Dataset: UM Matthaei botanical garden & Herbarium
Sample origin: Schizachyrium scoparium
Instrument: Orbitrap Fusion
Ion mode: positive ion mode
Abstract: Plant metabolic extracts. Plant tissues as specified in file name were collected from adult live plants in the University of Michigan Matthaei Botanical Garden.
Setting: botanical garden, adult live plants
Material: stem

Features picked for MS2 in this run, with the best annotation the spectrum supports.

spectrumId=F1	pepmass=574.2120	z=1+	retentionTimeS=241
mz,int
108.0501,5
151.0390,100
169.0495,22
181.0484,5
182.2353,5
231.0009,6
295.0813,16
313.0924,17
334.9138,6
Ion C25H36NO14+, likely [M+NH4]+ of C25H32O14; structure open. (p = 0.98).
Peak formulas, by exact mass: m/z 313.0924 C14H17O8+ | m/z 295.0813 C14H15O7+ | m/z 169.0495 C8H9O4+ | m/z 151.0390 C8H7O3+

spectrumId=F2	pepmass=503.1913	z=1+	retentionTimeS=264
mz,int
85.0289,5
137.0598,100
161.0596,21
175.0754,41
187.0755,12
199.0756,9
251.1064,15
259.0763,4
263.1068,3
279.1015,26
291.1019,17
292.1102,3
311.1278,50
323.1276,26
Composition C26H31O10+; not identified further. (p = 1.00).
Peak formulas, by exact mass: m/z 323.1276 C20H19O4+ (C6H12O6 lost) | m/z 311.1278 C19H19O4+ (C7H12O6 lost) | m/z 291.1019 C19H15O3+ | m/z 279.1015 C18H15O3+ | m/z 251.1064 C17H15O2+ | m/z 199.0756 C13H11O2+ | m/z 187.0755 C12H11O2+ | m/z 175.0754 C11H11O2+ | m/z 161.0596 C10H9O2+ | m/z 137.0598 C8H9O2+ | m/z 85.0289 C4H5O2+

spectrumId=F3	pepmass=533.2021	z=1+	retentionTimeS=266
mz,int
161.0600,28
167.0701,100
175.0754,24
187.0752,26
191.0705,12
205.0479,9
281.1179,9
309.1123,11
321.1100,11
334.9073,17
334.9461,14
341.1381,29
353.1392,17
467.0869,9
Composition C27H33O11+; not identified further. (p = 0.95).
Peak formulas, by exact mass: m/z 353.1392 C21H21O5+ (C6H12O6 lost) | m/z 341.1381 C20H21O5+ (C7H12O6 lost) | m/z 309.1123 C19H17O4+ | m/z 281.1179 C18H17O3+ | m/z 191.0705 C11H11O3+ | m/z 187.0752 C12H11O2+ | m/z 175.0754 C11H11O2+ | m/z 167.0701 C9H11O3+ | m/z 161.0600 C10H9O2+

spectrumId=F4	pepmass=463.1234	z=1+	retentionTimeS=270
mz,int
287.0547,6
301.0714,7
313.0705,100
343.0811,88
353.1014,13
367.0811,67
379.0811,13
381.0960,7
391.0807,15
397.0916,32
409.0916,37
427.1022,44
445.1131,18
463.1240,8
Composition C22H23O11+; not identified further. Likely class: Flavonoids. (p = 1.00).
Peak formulas, by exact mass: m/z 463.1240 C22H23O11+ (precursor) | m/z 445.1131 C22H21O10+ (H2O lost) | m/z 427.1022 C22H19O9+ (2 H2O lost) | m/z 409.0916 C22H17O8+ (3 H2O lost) | m/z 397.0916 C21H17O8+ (CH6O3 lost) | m/z 391.0807 C22H15O7+ (H8O4 lost) | m/z 381.0960 C21H17O7+ (CH6O4 lost) | m/z 379.0811 C21H15O7+ (CH8O4 lost) | m/z 367.0811 C20H15O7+ (C2H8O4 lost) | m/z 353.1014 C20H17O6+ (C2H6O5 lost) | m/z 343.0811 C18H15O7+ (C4H8O4 lost) | m/z 313.0705 C17H13O6+ (C5H10O5 lost) | m/z 301.0714 C16H13O6+ (C6H10O5 lost) | m/z 287.0547 C15H11O6+ (C7H12O5 lost)

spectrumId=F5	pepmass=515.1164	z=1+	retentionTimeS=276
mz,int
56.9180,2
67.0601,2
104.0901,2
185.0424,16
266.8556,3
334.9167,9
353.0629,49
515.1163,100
Composition C23H24NaO12+; not identified further. (p = 0.93).
Chance of each structure for C23H24O12 [M+Na]+: 0.15 COc1c(OC2OC(CO)C(O)C(O)C2O)cc2c(c1O)C(=O)c1c(cc(C)c(O)c1OC)C2=O | 0.05 COc1c(C2COc3cc(OC4OC(CO)C(O)C(O)C4O)cc(O)c3C2=O)ccc2c1OCO2 | 0.80 not listed
Peak formulas, by exact mass: m/z 515.1163 C23H24NaO12+ (precursor) | m/z 353.0629 C17H14NaO7+ (C6H10O5 lost) | m/z 185.0424 C6H10NaO5+

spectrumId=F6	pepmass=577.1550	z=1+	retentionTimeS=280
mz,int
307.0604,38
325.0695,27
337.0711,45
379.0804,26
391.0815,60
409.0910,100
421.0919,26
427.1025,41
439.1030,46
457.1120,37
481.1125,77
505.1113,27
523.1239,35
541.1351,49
Composition C27H29O14+; not identified further. (p = 1.00).
Chance of each structure for C27H30O15 [M+H-H2O]+: 0.20 Vicenin 2, O=c1cc(-c2ccc(O)cc2)oc2c(C3OC(CO)C(O)C(O)C3O)c(O)c(C3OC(CO)C(O)C(O)C3O)c(O)c12 | 0.06 O=c1c(-c2ccc(O)cc2)coc2c(C3OC(CO)C(O)C(O)C3O)c(O)c(C3OC(CO)C(O)C(O)C3O)c(O)c12 | 0.74 not listed
Peak formulas, by exact mass: m/z 541.1351 C27H25O12+ (2 H2O lost) | m/z 523.1239 C27H23O11+ (3 H2O lost) | m/z 505.1113 C27H21O10+ (H8O4 lost) | m/z 481.1125 C25H21O10+ (C2H8O4 lost) | m/z 457.1120 C23H21O10+ (C4H8O4 lost) | m/z 439.1030 C23H19O9+ (C4H10O5 lost) | m/z 427.1025 C22H19O9+ (C5H10O5 lost) | m/z 409.0910 C22H17O8+ (C5H12O6 lost) | m/z 379.0804 C21H15O7+ (C6H14O7 lost) | m/z 337.0711 C19H13O6+ | m/z 325.0695 C18H13O6+ | m/z 307.0604 C18H11O5+

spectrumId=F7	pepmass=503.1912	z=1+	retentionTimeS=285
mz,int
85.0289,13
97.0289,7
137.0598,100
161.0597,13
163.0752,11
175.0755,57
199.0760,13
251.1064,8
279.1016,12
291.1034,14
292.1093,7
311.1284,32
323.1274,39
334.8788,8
Composition C26H31O10+; not identified further. (p = 1.00).
Peak formulas, by exact mass: m/z 323.1274 C20H19O4+ (C6H12O6 lost) | m/z 311.1284 C19H19O4+ (C7H12O6 lost) | m/z 291.1034 C19H15O3+ | m/z 279.1016 C18H15O3+ | m/z 251.1064 C17H15O2+ | m/z 199.0760 C13H11O2+ | m/z 175.0755 C11H11O2+ | m/z 163.0752 C10H11O2+ | m/z 161.0597 C10H9O2+ | m/z 137.0598 C8H9O2+ | m/z 97.0289 C5H5O2+ | m/z 85.0289 C4H5O2+

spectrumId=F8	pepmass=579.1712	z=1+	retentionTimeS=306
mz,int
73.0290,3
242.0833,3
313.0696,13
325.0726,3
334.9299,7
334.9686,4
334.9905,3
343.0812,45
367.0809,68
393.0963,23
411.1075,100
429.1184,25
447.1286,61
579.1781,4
Ion C27H31O14+, likely [M+H]+ of C27H30O14; structure open. (p = 0.99).
Peak formulas, by exact mass: m/z 579.1781 C27H31O14+ (precursor) | m/z 447.1286 C22H23O10+ (C5H8O4 lost) | m/z 429.1184 C22H21O9+ (C5H10O5 lost) | m/z 411.1075 C22H19O8+ (C5H12O6 lost) | m/z 367.0809 C20H15O7+ | m/z 343.0812 C18H15O7+ | m/z 313.0696 C17H13O6+
